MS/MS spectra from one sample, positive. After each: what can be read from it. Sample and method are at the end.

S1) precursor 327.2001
89.0603 13 C4H9O2+
133.0851 60 C6H13O3+
177.1155 16
215.1624 3 C12H23O3+
239.1435 15
251.1462 5 C11H23O6+ loss of C3H8O2
265.1607 9
268.1216 6
283.1780 6 C12H27O7+ loss of C2H4O
327.2005 100 C14H31O8+ precursor
ID: [M+H]+ of C14H30O8: heptaethylene glycol, OCCOCCOCCOCCOCCOCCOCCO. Likely class: Organooxygen compounds. Retention 2.3 min.
Candidates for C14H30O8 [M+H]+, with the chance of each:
heptaethylene glycol, OCCOCCOCCOCCOCCOCCOCCO: 92%
other: 8%

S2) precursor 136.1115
91.0533 29 C7H7+ loss of C2H7N
119.0857 100 C9H11+ loss of NH3
120.0873 16
136.1107 100 C9H14N+ precursor
ID: The ion is C9H14N+. Likely class: Benzene and substituted derivatives. Retention 1.6 min.

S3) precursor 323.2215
121.0998 3 C9H13+
145.1006 1
157.0996 2 C12H13+
159.1155 2
161.1320 2 C12H17+
173.1306 28 C13H17+
174.1353 3
179.1423 2 C12H19O+
185.1334 2
201.1667 1
219.1327 1
225.1467 2
237.1496 4 C14H21O3+ loss of C5H10O
241.1950 9 C18H25+ loss of CH6O4
242.2029 1
243.2081 1
259.2048 43 C18H27O+ loss of CH2O2 + H2O
260.2085 8
261.2186 2 C18H29O+ loss of CH2O3
263.1604 1
277.2161 8 C18H29O2+ loss of CH2O2
278.2198 2
287.1992 10 C19H27O2+ loss of 2 H2O
288.2041 3
305.2118 17 C19H29O3+ loss of H2O
306.2095 3
321.2434 1
323.2207 100 C19H31O4+ precursor
ID: Ion formula probably C19H31O4+. Retention 4.8 min.

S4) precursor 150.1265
91.0531 31 C7H7+ loss of C3H9N
119.0848 40 C9H11+ loss of CH5N
119.1083 2
120.0885 7
123.1111 1
150.1278 100 C10H16N+ precursor
ID: The ion is C10H16N+. Likely class: Benzene and substituted derivatives. Retention 1.9 min.

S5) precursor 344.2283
89.0590 6 C4H9O2+
89.0756 2
91.0783 2
129.1033 1
133.0854 15 C6H13O3+
134.0862 2
166.0801 1
173.1165 1
175.1139 1
177.1107 7 C8H17O4+
178.1131 1
187.1043 2
200.1355 2
209.0889 1
212.0888 2
214.1175 4
221.1359 2
222.1398 3
229.1190 3
239.1458 2
246.1408 4
284.1808 2
327.2004 100 C14H31O8+ loss of NH3
328.2003 23
329.2043 2
333.1805 2
342.1547 1
344.2281 12 C14H34NO8+ precursor
ID: [M+NH4]+ of C14H30O8: heptaethylene glycol, OCCOCCOCCOCCOCCOCCOCCO. Retention 2.3 min.
Candidates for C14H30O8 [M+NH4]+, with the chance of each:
heptaethylene glycol, OCCOCCOCCOCCOCCOCCOCCO: 95%
other: 5%

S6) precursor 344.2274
89.0590 5 C4H9O2+
133.0847 17 C6H13O3+
134.0896 2
177.1130 8 C8H17O4+
178.1131 1
214.1168 3
221.1365 3
239.1485 2
327.1993 100 C14H31O8+ loss of NH3
328.2021 17
329.2058 1
344.2262 12 C14H34NO8+ precursor
ID: [M+NH4]+ of C14H30O8: heptaethylene glycol, OCCOCCOCCOCCOCCOCCOCCO. Likely class: Organooxygen compounds. Retention 2.3 min.
Candidates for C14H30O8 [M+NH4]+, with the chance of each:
heptaethylene glycol, OCCOCCOCCOCCOCCOCCOCCO: 97%
other: 3%

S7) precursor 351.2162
109.1037 19
141.1646 8 C10H21+
149.0956 8 C10H13O+
159.1179 10 C12H15+
167.1052 100 C10H15O2+
187.1404 9
189.0881 15
231.1436 9
243.2101 17 C18H27+
245.1225 8
251.1698 9
257.1915 9 C18H25O+ loss of C2H6O4
259.1954 8
262.2256 9
287.2012 17 C19H27O2+ loss of CH2O2 + H2O
289.2162 71 C19H29O2+ loss of CH2O3
297.1792 8
305.2120 24 C19H29O3+ loss of CH2O2
307.2270 51 C19H31O3+ loss of CO2
311.0828 8
315.1936 35 C20H27O3+ loss of 2 H2O
316.1921 11
317.2021 15
328.1367 8
331.2617 8
333.1982 31
335.2196 52
349.1827 10
ID: The ion is C20H31O5+. Retention 5.0 min.

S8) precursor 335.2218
97.1027 21 C7H13+
113.1335 13 C8H17+
125.1311 14 C9H17+
133.0989 12
169.1037 13
173.1439 14
179.1416 13 C12H19O+
199.1462 16 C15H19+
201.1204 13
207.1118 19
213.1280 11
215.1433 12 C15H19O+
245.1511 18 C16H21O2+ loss of C4H10O2
246.1942 11
253.1907 20
255.2084 12 C19H27+ loss of CH4O4
271.2079 45 C19H27O+ loss of CH2O2 + H2O
273.2194 87 C19H29O+ loss of CH2O3
289.2174 15 C19H29O2+ loss of CH2O2
290.2212 18
291.2334 17 C19H31O2+ loss of CO2
301.2159 48
315.1992 27
317.1792 18
317.2107 100 C20H29O3+ loss of H2O
319.2253 22
333.2036 20
335.2177 38 C20H31O4+ precursor
ID: The ion is C20H31O4+. Retention 4.9 min.

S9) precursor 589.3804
83.0853 14 C6H11+
85.0991 37
97.1037 18
99.1138 23
111.1124 23
113.1299 13
125.1310 64 C9H17+
147.1076 12
153.1652 15 C11H21+
166.0632 12
179.0703 39 C10H11O3+
192.0723 15
193.0905 29 C8H17O3S+
195.2118 30 C14H27+
207.1041 81 C9H19O3S+
211.0943 17 C11H15O4+
221.1184 42
222.1205 35
225.1189 24
234.1013 16
235.1364 18 C11H23O3S+
272.1848 13
277.1813 100
278.1841 23
279.1799 18
295.1911 31
319.2107 16
357.2031 13
ID: The ion is C28H61O8S2+. Retention 4.9 min.

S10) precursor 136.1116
91.0553 21 C7H7+ loss of C2H7N
117.9356 21
119.0858 88 C9H11+ loss of NH3
136.1125 100 C9H14N+ precursor
ID: The ion is C9H14N+. Retention 1.6 min.

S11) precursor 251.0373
93.0337 2 C6H5O+
108.0865 1
109.0295 1 C6H5O2+
111.0428 2 C6H7O2+
117.0880 1
121.0395 4
129.0528 1
156.9938 21 C6H5O3S+ loss of C6H6O
157.9951 1
193.9280 1
197.0887 1
198.0208 1
209.0613 1
215.1301 1
233.1380 1
234.1509 1
251.0369 100 C12H11O4S+ precursor
ID: The ion is C12H11O4S+. Another ion of the same compound would help confirm this. Retention 3.2 min.

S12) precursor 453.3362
107.0850 5 C8H11+
109.0995 7 C8H13+
125.1013 4
133.0991 6
135.1155 9 C10H15+
147.1157 4 C11H15+
159.1146 11
187.1457 14 C14H19+
189.1629 20 C14H21+
197.1288 5
199.1455 5 C15H19+
201.1599 24
203.1788 6 C15H23+
213.1651 9 C16H21+
215.1770 9 C16H23+
219.1711 26
220.1753 6
233.1828 8
235.1693 19 C15H23O2+
236.1797 6
247.1630 12
267.2023 5
303.2265 6
389.3065 9 C25H41O3+ loss of C5H4
407.3315 39 C29H43O+ loss of CH2O2
409.3419 7 C29H45O+ loss of CO2
435.3233 9 C30H43O2+ loss of H2O
453.3366 100 C30H45O3+ precursor
ID: The ion is C30H45O3+. Retention 5.0 min.

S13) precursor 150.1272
91.0535 20 C7H7+ loss of C3H9N
92.0575 1
119.0843 20 C9H11+ loss of CH5N
120.0889 1
150.1265 100 C10H16N+ precursor
ID: The ion is C10H16N+. Retention 1.9 min.

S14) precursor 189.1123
97.0991 20
125.0969 33 C8H13O+ loss of CH2O2 + H2O
126.0988 1
135.0799 7 C9H11O+ loss of 3 H2O
136.9181 2
143.1196 4
153.0910 5 C9H13O2+ loss of 2 H2O
171.0996 45 C9H15O3+ loss of H2O
172.0340 4
172.1026 13
189.1119 100 C9H17O4+ precursor
ID: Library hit: Azelaic acid; C9H16O4; [M+H]+; C(CCCCCC(=O)O)CC(=O)O. Retention 3.1 min.

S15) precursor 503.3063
89.0591 16 C4H9O2+
117.0913 4 C6H13O2+
120.0760 3
133.0847 41 C6H13O3+
177.1122 40 C8H17O4+
178.1174 6
206.1441 4
220.1401 3
221.1362 12 C10H21O5+
231.1663 3
264.1862 3
265.1616 3 C12H25O6+
283.1699 4
309.1880 7 C14H29O7+
327.2056 6
332.1848 3
338.2231 3
353.2077 4
382.2376 5
387.2161 3
397.2416 6 C18H37O9+
415.2599 4
442.2620 3
456.2750 5
459.2737 7
485.2852 3
487.2813 7
503.3060 100 C22H47O12+ precursor
ID: The ion is C22H47O12+. Likely class: Organooxygen compounds. Retention 2.8 min.

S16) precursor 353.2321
85.1029 7 C6H13+
93.0687 6 C7H9+
117.0901 6 C6H13O2+
147.1171 6 C11H15+
199.1451 8
203.1026 11
205.1264 6
207.1355 11 C13H19O2+
217.1602 5 C15H21O+
219.1382 6 C14H19O2+
243.2101 38 C18H27+
271.2077 27 C19H27O+ loss of CH6O4
273.2052 6 C15H29O4+ loss of C5H4O
287.2049 6
289.1754 7
289.2163 100 C19H29O2+ loss of CH2O2 + H2O
290.2204 20
305.2050 8
306.2100 6
307.2271 7 C19H31O3+ loss of CH2O2
317.1698 6
317.2111 17 C20H29O3+ loss of 2 H2O
330.6516 7
333.1979 8
335.2193 82 C20H31O4+ loss of H2O
336.2294 20
351.2145 11
353.2272 17
ID: The ion is C20H33O5+. Retention 4.5 min.

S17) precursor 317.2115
79.0516 4
111.1176 4 C8H15+
123.1167 9 C9H15+
133.1057 4
149.0980 6
150.1024 4
154.1632 4
155.0845 4 C12H11+
161.1323 7 C12H17+
183.1159 9 C14H15+
189.1275 5 C13H17O+
211.1451 12
212.1465 4
221.1156 6 C13H17O3+ loss of C7H12
238.1799 4
243.2099 5 C18H27+ loss of C2H2O3
253.1969 12 C19H25+ loss of CH2O2 + H2O
254.2070 4
255.2106 19 C19H27+ loss of CH2O3
257.1677 7
271.2039 39 C19H27O+ loss of CH2O2
289.2094 5
293.1075 4
299.1984 21 C20H27O2+ loss of H2O
300.1596 5
301.2159 15
315.1637 8
317.2110 100 C20H29O3+ precursor
ID: The ion is C20H29O3+. Retention 4.5 min.

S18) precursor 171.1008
81.0698 13 C6H9+ loss of C3H6O3
93.0694 8 C7H9+ loss of C2H6O3
95.0878 8
97.0992 100 C7H13+ loss of C2H2O3
125.0953 71 C8H13O+ loss of CH2O2
131.9778 9
135.0812 9 C9H11O+ loss of 2 H2O
149.9354 11
171.1019 43 C9H15O3+ precursor
ID: Ion formula probably C9H15O3+. Retention 3.1 min.

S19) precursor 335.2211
105.0689 10 C8H9+
131.0863 10 C10H11+
153.0865 8
159.1180 7 C12H15+
165.0873 8
187.1465 13 C14H19+
190.0344 7
199.0981 8 C10H15O4+
207.1351 10
207.1625 7
242.1931 7
243.2076 27 C18H27+ loss of C2H4O4
244.1938 17
261.2254 11
269.1887 11 C19H25O+ loss of CH6O3
271.2041 21 C19H27O+ loss of CH2O2 + H2O
278.9775 8
289.2153 36 C19H29O2+ loss of CH2O2
290.2216 15
292.1613 8
299.2068 9
302.9421 7
315.1969 8
317.2161 8
319.2218 9
333.1663 8
333.2094 17
335.2224 100 C20H31O4+ precursor
ID: The ion is C20H31O4+. Retention 4.5 min.

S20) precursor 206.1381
102.0534 11 C4H8NO2+
103.0779 10
117.9348 6
152.1078 9 C9H14NO+ loss of 3 H2O
183.9608 6
188.1291 9 C9H18NO3+ loss of H2O
206.1382 100 C9H20NO4+ precursor
ID: The ion is C9H20NO4+. Retention 1.9 min.

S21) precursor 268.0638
93.0299 4
118.0830 2
121.0298 3
156.9953 10 C6H5O3S+
158.0034 2
229.2155 2
242.2150 1
251.0377 100 C12H11O4S+ loss of NH3
252.0454 11
253.0257 2
268.0611 4 C12H14NO4S+ precursor
ID: The ion is C12H14NO4S+. Retention 3.2 min.
Candidates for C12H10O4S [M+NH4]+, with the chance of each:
Bisphenol S, O=S(=O)(c1ccc(O)cc1)c1ccc(O)cc1: 21%
other: 79%

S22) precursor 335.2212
147.1145 6
161.0993 6
161.1285 6
171.1115 5
173.0929 20
173.1373 9
174.1000 7
175.1150 5
181.1183 9
211.1469 7
215.1408 8 C15H19O+
219.1010 51 C13H15O3+
219.1356 5 C14H19O2+
229.1924 9 C17H25+
243.2155 7
245.2214 5
253.1943 7 C19H25+ loss of CH6O4
255.2076 6 C19H27+ loss of CH4O4
269.1874 5 C19H25O+ loss of CH6O3
271.2051 100 C19H27O+ loss of CH2O2 + H2O
272.2080 21
273.2189 29 C19H29O+ loss of CH2O3
289.1490 5
289.2181 96 C19H29O2+ loss of CH2O2
290.2207 18
299.2029 6 C20H27O2+ loss of 2 H2O
317.2100 22 C20H29O3+ loss of H2O
335.2221 67 C20H31O4+ precursor
ID: The ion is C20H31O4+. Retention 4.7 min.

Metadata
Species: Homo sapiens
MS platform: maXis
Preparation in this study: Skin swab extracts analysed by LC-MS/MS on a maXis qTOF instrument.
This injection: material: skin swab extract
Data set: skin swabs
